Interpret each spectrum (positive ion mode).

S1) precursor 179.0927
[95.062,31%] "C5H7N2+ loss of C3H4N2O"
[110.073,2%]
[120.057,7%]
[135.082,1%]
[137.082,100%] "C6H9N4+ loss of C2H2O"
[138.086,7%]
[161.083,4%]
[179.093,12%] "C8H11N4O+ (precursor)"
-> C8H11N4O+; most likely C8H10N4O as [M+H]+. No structure assigned. Elutes at 9 s.

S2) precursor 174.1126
[100.076,26%] "C5H10NO+ loss of C3H6O2"
[113.071,10%]
[114.092,16%] "C6H12NO+ loss of C2H4O2"
[115.087,3%]
[115.099,15%]
[116.071,3%] "C5H10NO2+ loss of C3H6O"
[130.050,3%] "C5H8NO3+ loss of C3H8"
[157.061,3%]
[159.076,18%]
[174.112,100%] "C8H16NO3+ (precursor)"
-> Ion formula C8H16NO3+; adduct and structure open. Elutes at 18 s.
Structure candidates for C8H15NO3 [M+H]+, most likely first: CC(=O)CC(C)NC(C)C(=O)O, p=0.12; something else, p=0.88

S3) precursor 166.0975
[84.960,46%]
[96.081,11%] "C6H10N+ loss of C2H2N2O"
[102.971,13%]
[120.981,7%]
[121.076,8%] "C7H9N2+ loss of CH3NO"
[124.076,7%] "C7H10NO+ loss of CH2N2"
[144.998,7%]
[149.071,100%] "C8H9N2O+ loss of NH3"
[150.074,11%]
[166.097,18%] "C8H12N3O+ (precursor)"
-> C8H12N3O+; most likely C8H11N3O as [M+H]+. No structure assigned. Elutes at 22 s.
Structure candidates for C8H11N3O [M+H]+, most likely first: (3-amino-4-methylphenyl)urea, Cc1ccc(NC(N)=O)cc1N, p=0.17; (5-amino-2-methylphenyl)urea, Cc1ccc(N)cc1NC(N)=O, p=0.03; something else, p=0.80

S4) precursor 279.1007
[84.045,40%] "C4H6NO+ loss of C6H13NO4S"
[104.053,66%] "C4H10NS+ loss of C6H9NO5"
[130.050,20%] "C5H8NO3+ loss of C5H11NO2S"
[133.032,63%] "C5H9O2S+ loss of C5H10N2O3"
[149.023,32%] "C8H5O3+ loss of C2H14N2O2S"
[150.058,100%] "C5H12NO2S+ loss of C5H7NO3"
[168.066,7%] "C8H10NO3+ loss of C2H9NO2S"
[216.069,9%] "C9H14NO3S+ loss of CH5NO2"
[262.079,7%]
[279.101,16%] "C10H19N2O5S+ (precursor)"
-> C10H19N2O5S+; most likely C10H18N2O5S as [M+H]+. No structure assigned. Likely class: Carboxylic acids and derivatives. Elutes at 29 s.
Structure candidates for C10H18N2O5S [M+H]+, most likely first: gamma-Glutamylmethionine, CSCCC(NC(=O)CCC(N)C(=O)O)C(=O)O, p=0.11; something else, p=0.89

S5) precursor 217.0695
[114.092,2%]
[172.953,2%]
[174.066,1%]
[190.965,1%]
[194.944,1%]
[200.043,9%] "C8H7N3NaO2+ loss of NH3"
[201.049,1%]
[217.070,100%] "C8H10N4NaO2+ (precursor)"
-> Ion formula C8H10N4NaO2+; adduct and structure open. This ion alone may not settle the call. Elutes at 32 s.

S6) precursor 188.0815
[88.022,4%]
[145.076,20%] "C9H9N2+ loss of HNCO"
[161.086,6%]
[162.094,2%]
[165.984,3%]
[166.983,2%]
[171.035,3%]
[171.055,100%] "C10H7N2O+ loss of NH3"
[172.059,13%]
[188.082,42%] "C10H10N3O+ (precursor)"
-> C10H10N3O+; most likely C10H9N3O as [M+H]+. No structure assigned. Elutes at 35 s.

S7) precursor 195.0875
[89.060,3%]
[135.044,10%]
[135.055,20%] "C7H7N2O+ loss of CH4N2O"
[144.997,3%]
[161.034,10%]
[172.953,5%]
[172.992,5%]
[178.061,100%] "C8H8N3O2+ loss of NH3"
[179.065,12%]
[195.089,8%] "C8H11N4O2+ (precursor)"
-> Ion formula C8H11N4O2+; adduct and structure open. Elutes at 39 s.
Structure candidates for C8H10N4O2 [M+H]+, most likely first: [3-(carbamoylamino)phenyl]urea, NC(=O)Nc1cccc(NC(N)=O)c1, p=0.38; 3-(2-carbamoylhydrazinyl)benzamide, NC(=O)NNc1cccc(C(N)=O)c1, p=0.04; something else, p=0.58

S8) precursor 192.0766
[106.065,8%] "C7H8N+ loss of C2H2N2O2"
[134.047,16%]
[135.044,24%] "C8H7O2+ loss of CH3N3"
[147.055,26%] "C8H7N2O+ loss of CH3NO"
[149.071,100%] "C8H9N2O+ loss of HNCO"
[150.075,10%]
[170.973,10%]
[175.050,51%] "C9H7N2O2+ loss of NH3"
[188.924,11%]
[192.077,80%] "C9H10N3O2+ (precursor)"
-> C9H10N3O2+; most likely C9H9N3O2 as [M+H]+. No structure assigned. Elutes at 42 s.

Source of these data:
Source: Homo sapiens
Instrument: Q Exactive
Preparation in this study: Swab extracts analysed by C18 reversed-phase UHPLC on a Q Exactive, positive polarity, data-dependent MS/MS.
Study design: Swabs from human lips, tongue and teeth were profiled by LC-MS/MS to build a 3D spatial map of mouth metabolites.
Method: C18 RP-UHPLC, Q Exactive, positive mode
Material: mouth swab
Data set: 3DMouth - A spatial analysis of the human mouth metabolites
Keywords: Human, Swab, Mouth, Teeth
